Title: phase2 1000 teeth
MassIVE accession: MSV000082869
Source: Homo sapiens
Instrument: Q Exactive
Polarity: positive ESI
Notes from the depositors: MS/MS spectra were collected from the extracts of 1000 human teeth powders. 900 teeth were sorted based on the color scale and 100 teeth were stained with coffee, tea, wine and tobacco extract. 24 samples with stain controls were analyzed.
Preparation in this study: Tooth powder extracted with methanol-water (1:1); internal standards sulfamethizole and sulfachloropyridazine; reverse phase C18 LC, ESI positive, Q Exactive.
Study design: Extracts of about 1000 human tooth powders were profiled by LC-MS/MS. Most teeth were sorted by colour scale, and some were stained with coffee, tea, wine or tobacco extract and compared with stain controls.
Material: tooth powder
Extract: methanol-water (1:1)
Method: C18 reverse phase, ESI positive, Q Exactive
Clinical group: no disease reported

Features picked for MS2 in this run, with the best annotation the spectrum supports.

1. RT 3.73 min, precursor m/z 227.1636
Tall (33-100%)	209.1532 [C13H21O2+ (loss of H2O)] / 167.1064 [C10H15O2+ (loss of C3H8O)] / 95.0854 [C7H11+ (loss of C6H12O3)] / 173.1320 [C13H17+ (loss of 3 H2O)] / 121.1011 [C9H13+ (loss of C4H10O3)] / 107.0852 [C8H11+ (loss of C5H12O3)] / 149.1322 [C11H17+ (loss of C2H6O3)] / 191.1424 [C13H19O+ (loss of 2 H2O)] / 81.0698 [C6H9+ (loss of C7H14O3)] / 105.0696 [C8H9+ (loss of C5H14O3)]
Call: The ion is best explained as C13H23O3+.

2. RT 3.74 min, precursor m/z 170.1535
Tall (33-100%)	81.0699 [C6H9+ (loss of C4H11NO)] / 170.1536 [precursor]
Medium (8-33%)	86.0964 [C5H12N+ (loss of C5H8O)] / 99.0803 [C6H11O+ (loss of C4H9N)] / 128.9504 / 146.9612
Short (0-8%)	79.0544 / 85.0646
Call: Ion formula C10H20NO+; adduct and structure open.

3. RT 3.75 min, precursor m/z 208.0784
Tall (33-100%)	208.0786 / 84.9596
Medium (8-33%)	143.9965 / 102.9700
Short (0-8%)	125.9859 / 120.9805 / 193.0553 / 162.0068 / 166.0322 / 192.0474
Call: No annotation.

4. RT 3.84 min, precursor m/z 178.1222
Tall (33-100%)	178.1222 [precursor]
Medium (8-33%)	150.1274 [C10H16N+ (loss of CO)] / 122.0961 [C8H12N+ (loss of C3H4O)]
Short (0-8%)	149.0833 [C9H11NO+•] / 148.1117 [C10H14N+ (loss of CH2O)] / 119.0488 / 134.0598 [C8H8NO+ (loss of C3H8)] / 121.0885 [C8H11N+•] / 150.0913 [C9H12NO+ (loss of C2H4)] / 122.0599
Call: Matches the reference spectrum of 4-(Diethylamino)benzaldehyde. Formula C11H15NO, ion [M+H]+, structure CCN(CC)c1ccc(C=O)cc1. Class: Benzenoids / Benzene and substituted derivatives.

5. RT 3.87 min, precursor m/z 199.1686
Tall (33-100%)	163.1479 [C12H19+ (loss of 2 H2O)] / 107.0853 [C8H11+ (loss of C4H12O2)] / 81.0699 [C6H9+ (loss of C6H14O2)] / 121.1009 [C9H13+ (loss of C3H10O2)] / 123.1166 [C9H15+ (loss of C3H8O2)]
Medium (8-33%)	93.0697 [C7H9+ (loss of C5H14O2)] / 95.0853 [C7H11+ (loss of C5H12O2)] / 135.1166 [C10H15+ (loss of C2H8O2)] / 85.0647 [C5H9O+ (loss of C7H14O)] / 83.0855 [C6H11+ (loss of C6H12O2)]
Call: C12H23O2+; most likely C12H22O2 as [M+H]+. No structure assigned.

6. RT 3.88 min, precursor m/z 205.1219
Tall (33-100%)	99.0438 [C5H7O2+ (loss of C8H10)]
Medium (8-33%)	163.0751 [C10H11O2+ (loss of C3H6)] / 187.1110 [C13H15O+ (loss of H2O)] / 205.1219 [precursor] / 159.1166 [C12H15+ (loss of CH2O2)]
Short (0-8%)	137.0594 [C8H9O2+ (loss of C5H8)] / 145.0647 [C10H9O+ (loss of C3H8O)] / 145.1008 [C11H13+ (loss of C2H4O2)] / 113.9634 / 147.0798
Call: Ion formula C13H17O2+; adduct and structure open.

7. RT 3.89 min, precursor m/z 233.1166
Tall (33-100%)	233.1163 [precursor] / 117.0696 [C9H9+ (loss of C5H8O3)] / 187.1113 [C13H15O+ (loss of CH2O2)] / 91.0541 [C7H7+ benzyl/tropylium]
Medium (8-33%)	155.0853 [C12H11+ (loss of C2H6O3)] / 171.1377 / 215.1059 [C14H15O2+ (loss of H2O)] / 159.0803 [C11H11O+ (loss of C3H6O2)] / 129.0694 [C10H9+ (loss of C4H8O3)]
Short (0-8%)	105.0699 [C8H9+ from *CCc1ccccc1]
Call: [M+H]+, C14H16O3, COC1=CC(=O)OC(CCc2ccccc2)C1, Dihydrokavain [level 2]. Belongs to Kavalactones.

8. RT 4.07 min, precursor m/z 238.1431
Tall (33-100%)	193.1219 [C12H17O2+ (loss of CH3NO)]
Medium (8-33%)	119.0852 [C9H11+ (loss of C4H9NO3)] / 83.0491 [C5H7O+ (loss of C8H13NO2)] / 220.1457
Short (0-8%)	165.1272 [C11H17O+ (loss of C2H3NO2)] / 205.1217 / 107.0852 [C8H11+ (loss of C5H9NO3)] / 109.0647 / 169.0859 / 147.1163
Call: Ion formula C13H20NO3+; adduct and structure open.

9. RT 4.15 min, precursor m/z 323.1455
Tall (33-100%)	323.1445 [precursor]
Short (0-8%)	149.1316 [C11H17+ (loss of C4H7NaO6)] / 109.1007 [C8H13+] / 123.1161 [C9H15+] / 137.0956 [C9H13O+ (loss of C6H11NaO5)] / 161.1323 [C12H17+ (loss of C3H7NaO6)] / 136.8219
Call: Ion formula C15H24NaO6+; adduct and structure open. This ion alone may not settle the call.

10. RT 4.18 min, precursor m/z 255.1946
Tall (33-100%)	237.1844 [C15H25O2+ (loss of H2O)] / 209.1168 / 191.1789 [C14H23+ (loss of CH2O2 + H2O)] / 109.1009 [C8H13+ (loss of C7H14O3)] / 219.1740 [C15H23O+ (loss of 2 H2O)] / 121.1009 [C9H13+ (loss of C6H14O3)] / 107.0853 [C8H11+ (loss of C7H16O3)]
Medium (8-33%)	177.1633 [C13H21+ (loss of C2H6O3)] / 237.1117 / 95.0853 [C7H11+ (loss of C8H16O3)]
Call: Ion formula C15H27O3+; adduct and structure open.

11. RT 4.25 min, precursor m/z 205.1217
Tall (33-100%)	163.0750 [C10H11O2+ (loss of C3H6)]
Medium (8-33%)	113.9635 / 135.0802 [C9H11O+ (loss of C4H6O)] / 118.0683 / 145.0645 [C10H9O+ (loss of C3H8O)] / 131.9740 / 110.0962
Short (0-8%)	162.0788 / 173.0711 / 159.1170 [C12H15+ (loss of CH2O2)]
Call: Ion formula C13H17O2+; adduct and structure open.

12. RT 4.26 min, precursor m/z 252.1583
Tall (33-100%)	193.1219 [C12H17O2+ (loss of C2H5NO)]
Medium (8-33%)	252.1587 [precursor] / 83.0491 [C5H7O+ (loss of C9H15NO2)]
Short (0-8%)	165.1272 [C11H17O+ (loss of C3H5NO2)] / 107.0853 / 147.1166 / 109.0645 / 234.1924 / 121.1009
Call: Ion formula C14H22NO3+; adduct and structure open.

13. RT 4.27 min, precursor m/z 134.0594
Tall (33-100%)	134.0598 [precursor]
Medium (8-33%)	106.0650 [C7H8N+ (loss of CO)] / 79.0543 [C6H7+ (loss of C2HNO)]
Short (0-8%)	82.0650 / 124.0756 / 81.0336 [C5H5O+ (loss of C3H3N)]
Call: Ion formula C8H8NO+; adduct and structure open.

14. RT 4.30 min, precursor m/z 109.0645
Tall (33-100%)	109.0646 [precursor]
Medium (8-33%)	81.0698 [C6H9+ (loss of CO)] / 94.0411 [C6H6O+•] / 91.0540 [C7H7+ (loss of H2O)] / 86.0062 / 107.0488
Short (0-8%)	79.0543 [C6H7+ (loss of CH2O)] / 95.0113 / 82.0649 / 81.0447
Call: Ion formula C7H9O+; adduct and structure open. Class: Phenols.

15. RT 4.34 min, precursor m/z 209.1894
Tall (33-100%)	209.1895 [precursor] / 153.1271 [C10H17O+ (loss of C4H8)]
Medium (8-33%)	125.0958 [C8H13O+ (loss of C6H12)] / 135.1165 [C10H15+ (loss of C4H10O)] / 95.0853 [C7H11+ (loss of C7H14O)] / 107.0854 [C8H11+ (loss of C6H14O)] / 109.1010 [C8H13+ (loss of C6H12O)] / 83.0855 [C6H11+ (loss of C8H14O)] / 84.9596 / 85.1011 [C6H13+ (loss of C8H12O)]
Call: Ion formula C14H25O+; adduct and structure open.
Structure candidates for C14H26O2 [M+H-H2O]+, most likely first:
2,4,7,9-Tetramethyl-5-decyne-4,7-diol, CC(C)CC(C)(O)C#CC(C)(O)CC(C)C, p=30%
other, p=70%

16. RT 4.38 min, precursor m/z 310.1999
Tall (33-100%)	163.0751 [C10H11O2+ (loss of C7H17NO2)] / 205.1220 [C13H17O2+ (loss of C4H11NO2)]
Medium (8-33%)	191.1062 [C12H15O2+ (loss of C5H13NO2)] / 233.1533 [C15H21O2+ (loss of C2H7NO2)]
Short (0-8%)	149.0595 / 135.0803 / 195.1373 / 139.0749 / 173.0705
Call: Ion formula probably C17H28NO4+. This ion alone may not settle the call.

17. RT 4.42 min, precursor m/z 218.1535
Tall (33-100%)	218.1536 [precursor] / 120.0442 [C7H6NO+ (loss of C7H14)] / 200.1429 [C14H18N+ (loss of H2O)]
Medium (8-33%)	120.0805 [C8H10N+ (loss of C6H10O)] / 158.0962 [C11H12N+ (loss of C3H8O)] / 171.1039 [C12H13N+•]
Short (0-8%)	106.0650 [C7H8N+ (loss of C7H12O)] / 130.0650 [C9H8N+ (loss of C5H12O)] / 148.1119 [C10H14N+ (loss of C4H6O)] / 172.1114 [C12H14N+ (loss of C2H6O)]
Call: C14H20NO+; most likely C14H19NO as [M+H]+. No structure assigned.

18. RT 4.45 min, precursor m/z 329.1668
Tall (33-100%)	270.1844 [C18H24NO+ (loss of CHNS)] / 302.1563 [C18H24NOS+ (loss of HCN)] / 329.1672 [precursor]
Short (0-8%)	159.0677 / 160.0754 [C10H10NO+ (loss of C9H15NS)] / 87.0262 [C4H7S+] / 143.0885 / 172.0752
Call: C19H25N2OS+; most likely C19H24N2OS as [M+H]+. No structure assigned. Class: Quinolines and derivatives.

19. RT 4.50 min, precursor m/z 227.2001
Tall (33-100%)	95.0854 [C7H11+ (loss of C7H16O2)] / 109.1010 [C8H13+ (loss of C6H14O2)] / 151.1479 [C11H19+ (loss of C3H8O2)] / 191.1790 [C14H23+ (loss of 2 H2O)] / 121.1009 [C9H13+ (loss of C5H14O2)] / 149.1322 [C11H17+ (loss of C3H10O2)] / 135.1165 / 123.1165 [C9H15+ (loss of C5H12O2)] / 107.0853 [C8H11+ (loss of C6H16O2)]
Medium (8-33%)	83.0855 [C6H11+ (loss of C8H16O2)]
Call: Ion formula C14H27O2+; adduct and structure open.

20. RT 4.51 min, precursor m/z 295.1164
Tall (33-100%)	133.0645 [C9H9O+ (loss of C6H10O5)] / 277.2148
Medium (8-33%)	121.1010 [C9H13+ (loss of C6H6O6)] / 107.0853 [C8H11+ (loss of C7H8O6)] / 95.0852 [C7H11+] / 109.1009 [C8H13+ (loss of C7H6O6)] / 81.0699 [C6H9+] / 93.0696 [C7H9+] / 221.1172 [C13H17O3+ (loss of C2H2O3)] / 295.1147 [precursor]
Call: Ion formula C15H19O6+; adduct and structure open.

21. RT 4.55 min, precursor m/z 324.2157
Tall (33-100%)	177.0906 [C11H13O2+ (loss of C7H17NO2)] / 219.1376 [C14H19O2+ (loss of C4H11NO2)]
Medium (8-33%)	233.1532 [C15H21O2+ (loss of C3H9NO2)] / 191.1062 [C12H15O2+ (loss of C6H15NO2)]
Short (0-8%)	121.0645 [C8H9O+] / 149.0958 [C10H13O+ (loss of C8H17NO3)] / 149.0594 / 187.0862 / 159.0801
Call: Ion formula C18H30NO4+; adduct and structure open.

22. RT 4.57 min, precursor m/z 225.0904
Tall (33-100%)	197.0956 [C14H13O+ (loss of CO)] / 165.0695 [C13H9+ (loss of C2H4O2)]
Medium (8-33%)	105.0333 [C7H5O+ (loss of C8H8O)] / 225.0904 [precursor]
Call: Ion formula C15H13O2+; adduct and structure open.

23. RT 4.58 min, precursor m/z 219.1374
Tall (33-100%)	177.0907 [C11H13O2+ (loss of C3H6)]
Medium (8-33%)	121.0646 [C8H9O+ (loss of C6H10O)] / 149.0959 [C10H13O+ (loss of C4H6O)] / 219.1378 [precursor]
Short (0-8%)	159.0801 [C11H11O+ (loss of C3H8O)] / 187.0862 / 113.0595 [C6H9O2+ (loss of C8H10)] / 203.1431 / 161.1322
Call: Ion formula C14H19O2+; adduct and structure open. May be an in-source fragment of 21.

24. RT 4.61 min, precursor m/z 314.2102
Tall (33-100%)	314.2099 [precursor]
Medium (8-33%)	165.1145 [C10H15NO+•] / 164.1067 [C10H14NO+ (loss of C10H14O)]
Short (0-8%)	271.1559 [C17H21NO2+•] / 150.0910 [C9H12NO+ (loss of C11H16O)] / 299.1819 / 122.0597 [C7H8NO+ (loss of C13H20O)]
Call: Ion formula probably C20H28NO2+.
Structure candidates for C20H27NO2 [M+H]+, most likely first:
Cc1cc(O)c(C(C)C)cc1Nc1cc(C(C)C)c(O)cc1C (in silico), p=14%
other, p=86%

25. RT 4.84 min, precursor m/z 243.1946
Tall (33-100%)	83.0855 [C6H11+ (loss of C8H16O3)] / 87.0439 [C4H7O2+ (loss of C10H20O)] / 97.1010 [C7H13+ (loss of C7H14O3)]
Short (0-8%)	81.0699
Call: Ion formula C14H27O3+; adduct and structure open.

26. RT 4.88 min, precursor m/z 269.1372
Tall (33-100%)	209.1167 [C12H17O3+ (loss of C2H4O2)] / 237.1115 [C13H17O4+ (loss of CH4O)]
Medium (8-33%)	153.0542 [C8H9O3+ (loss of C6H12O2)] / 111.0438 [C6H7O2+ (loss of C8H14O3)] / 191.1061 [C12H15O2+ (loss of C2H6O3)]
Short (0-8%)	115.0387 [C5H7O3+ (loss of C9H14O2)] / 181.0491 [C9H9O4+ (loss of C5H12O)] / 181.1218 [C11H17O2+ (loss of C3H4O3)] / 219.1011 / 163.1114
Call: Ion formula C14H21O5+; adduct and structure open.

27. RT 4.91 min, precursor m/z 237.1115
Tall (33-100%)	209.1168 [C12H17O3+ (loss of CO)]
Medium (8-33%)	121.1008 [C9H13+ (loss of C4H4O4)] / 153.0545 [C8H9O3+ (loss of C5H8O)] / 191.1062 [C12H15O2+ (loss of CH2O2)] / 130.1587 / 111.0438 [C6H7O2+ (loss of C7H10O2)] / 237.1094 [precursor] / 95.0854 [C7H11+ (loss of C6H6O4)] / 219.1738 / 181.1218 [C11H17O2+ (loss of C2O2)]
Call: Ion formula C13H17O4+; adduct and structure open.

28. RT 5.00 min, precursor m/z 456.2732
Tall (33-100%)	163.1114 [C11H15O+]
Medium (8-33%)	201.0905 [C13H13O2+] / 189.0906 [C12H13O2+]
Short (0-8%)	159.0801 [C11H11O+] / 263.1269 [C15H19O4+ (loss of C12H19NO)] / 175.0750 [C11H11O2+] / 147.0800 [C10H11O+] / 289.1424 [C17H21O4+ (loss of C10H17NO)] / 189.1267 / 259.1320
Call: Ion formula C27H38NO5+; adduct and structure open.

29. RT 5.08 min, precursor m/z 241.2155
Tall (33-100%)	241.2156 [precursor] / 109.1010 [C8H13+ (loss of C7H16O2)] / 95.0854 [C7H11+ (loss of C8H18O2)]
Medium (8-33%)	81.0699 [C6H9+ (loss of C9H20O2)] / 123.1166 [C9H15+ (loss of C6H14O2)] / 200.2008 / 83.0856 [C6H11+ (loss of C9H18O2)] / 149.1323 / 97.1011 [C7H13+ (loss of C8H16O2)] / 107.0853 [C8H11+ (loss of C7H18O2)]
Call: Ion formula C15H29O2+; adduct and structure open.

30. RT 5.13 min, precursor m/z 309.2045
Tall (33-100%)	221.1166 [C13H17O3+ (loss of C5H12O)] / 85.0282 [C4H5O2+] / 115.0386 [C5H7O3+ (loss of C13H22O)] / 175.1111 [C12H15O+ (loss of C6H14O3)]
Medium (8-33%)	253.1425 [C14H21O4+ (loss of C4H8)] / 193.1216 [C12H17O2+ (loss of C6H12O2)] / 87.0438 [C4H7O2+] / 203.1058 / 161.0956 [C11H13O+ (loss of C7H16O3)] / 309.2044 [precursor]
Call: Ion formula C18H29O4+; adduct and structure open.

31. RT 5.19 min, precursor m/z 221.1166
Tall (33-100%)	165.0541 [C9H9O3+ (loss of C4H8)] / 221.1166 [precursor] / 179.1060 [C11H15O2+ (loss of C2H2O)] / 161.0957 [C11H13O+ (loss of C2H4O2)]
Medium (8-33%)	137.0593 [C8H9O2+ (loss of C5H8O)] / 175.1112 [C12H15O+ (loss of CH2O2)] / 203.1059 [C13H15O2+ (loss of H2O)]
Short (0-8%)	193.1216 [C12H17O2+ (loss of CO)] / 133.1007
Call: Ion formula C13H17O3+; adduct and structure open.

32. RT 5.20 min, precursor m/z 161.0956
Tall (33-100%)	161.0957 [precursor]
Medium (8-33%)	133.1008 [C10H13+ (loss of CO)] / 105.0696 [C8H9+ (loss of C3H4O)]
Short (0-8%)	146.0723 [C10H10O+•] / 91.0540 [C7H7+ (loss of C4H6O)] / 131.0852 [C10H11+ (loss of CH2O)] / 133.0646 / 121.0645 [C8H9O+ (loss of C3H4)] / 93.0698 [C7H9+ (loss of C4H4O)] / 128.0616
Call: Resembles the [M+H]+ spectrum of 4-Phenyl-3-buten-2-one (CC(=O)C=Cc1ccccc1, m/z 147.0804); the precursor differs by +CH2. (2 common, 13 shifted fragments) So [M+H]+ of C11H12O. Probably one more CH2 (methylated form or homolog); the site is not known. The formula is firmer than the structure. Co-elutes with 31, which gives this ion as a fragment: possibly formed in the source.

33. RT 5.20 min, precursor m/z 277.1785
Tall (33-100%)	161.0958 [C11H13O+ (loss of C6H12O2)] / 221.1168 [C13H17O3+ (loss of C4H8)] / 203.1061 [C13H15O2+ (loss of C4H10O)] / 165.0543 [C9H9O3+ (loss of C8H16)]
Medium (8-33%)	175.1113 [C12H15O+ (loss of C5H10O2)] / 179.1062 [C11H15O2+ (loss of C6H10O)] / 219.1376 [C14H19O2+ (loss of C3H6O)] / 163.0750 [C10H11O2+ (loss of C7H14O)]
Short (0-8%)	161.0598 [C10H9O2+ (loss of C7H16O)] / 137.0594 [C8H9O2+ (loss of C9H16O)]
Call: Ion formula C17H25O3+; adduct and structure open.

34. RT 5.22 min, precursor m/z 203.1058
Tall (33-100%)	161.0958 [C11H13O+ (loss of C2H2O)] / 203.1059 [precursor]
Medium (8-33%)	175.1113 [C12H15O+ (loss of CO)]
Short (0-8%)	147.1170 [C11H15+ (loss of C2O2)] / 105.0698 [C8H9+ (loss of C5H6O2)] / 133.1008 / 119.0855 / 147.0797 / 133.0647 / 157.1008
Call: Ion formula C13H15O2+; adduct and structure open.

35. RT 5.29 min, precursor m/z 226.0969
Tall (33-100%)	226.0971 [precursor] / 120.0554 [C6H6N3+ from *n1nc2ccccc2n1]
Medium (8-33%)	107.0489 [C7H7O+ from *c1cc(C)ccc1O]
Short (0-8%)	79.0542 [C6H7+ (loss of C7H5N3O)] / 183.0674 [C12H9NO+•] / 198.0995 / 125.0599 / 180.0804 / 161.9690
Call: Drometrizole, C13H11N3O, [M+H]+, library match (level 2). SMILES n1c2ccccc2nn1-c1cc(C)ccc1O

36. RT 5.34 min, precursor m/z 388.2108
Tall (33-100%)	163.0751 [C10H11O2+] / 285.1693 [C15H25O5+ (loss of C7H5N)] / 101.0597 [C5H9O2+]
Medium (8-33%)	105.0333 [C7H5O+] / 253.1422 [C14H21O4+ (loss of C8H9NO)] / 81.0701 [C6H9+]
Short (0-8%)	95.0856 / 121.1007 / 105.0693 / 135.1164
Call: Ion formula C22H30NO5+; adduct and structure open.

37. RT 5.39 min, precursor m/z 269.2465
Tall (33-100%)	109.1009 [C8H13+ (loss of C9H20O2)] / 123.1165 [C9H15+ (loss of C8H18O2)] / 137.1321 [C10H17+ (loss of C7H16O2)] / 95.0853 [C7H11+ (loss of C10H22O2)]
Medium (8-33%)	83.0855 [C6H11+ (loss of C11H22O2)] / 191.1789 [C14H23+ (loss of C3H10O2)] / 149.1322 / 127.1114 [C8H15O+ (loss of C9H18O)] / 121.1009 [C9H13+ (loss of C8H20O2)] / 111.1166 [C8H15+ (loss of C9H18O2)]
Call: Ion formula C17H33O2+; adduct and structure open.

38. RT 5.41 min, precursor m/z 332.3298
Tall (33-100%)	119.0852 [C9H11+] / 332.3302 [precursor]
Medium (8-33%)	212.2368 [C14H30N+ (loss of C9H12)]
Short (0-8%)	91.0540 / 117.0696
Call: Ion formula C23H42N+; adduct and structure open. Class: Benzene and substituted derivatives.
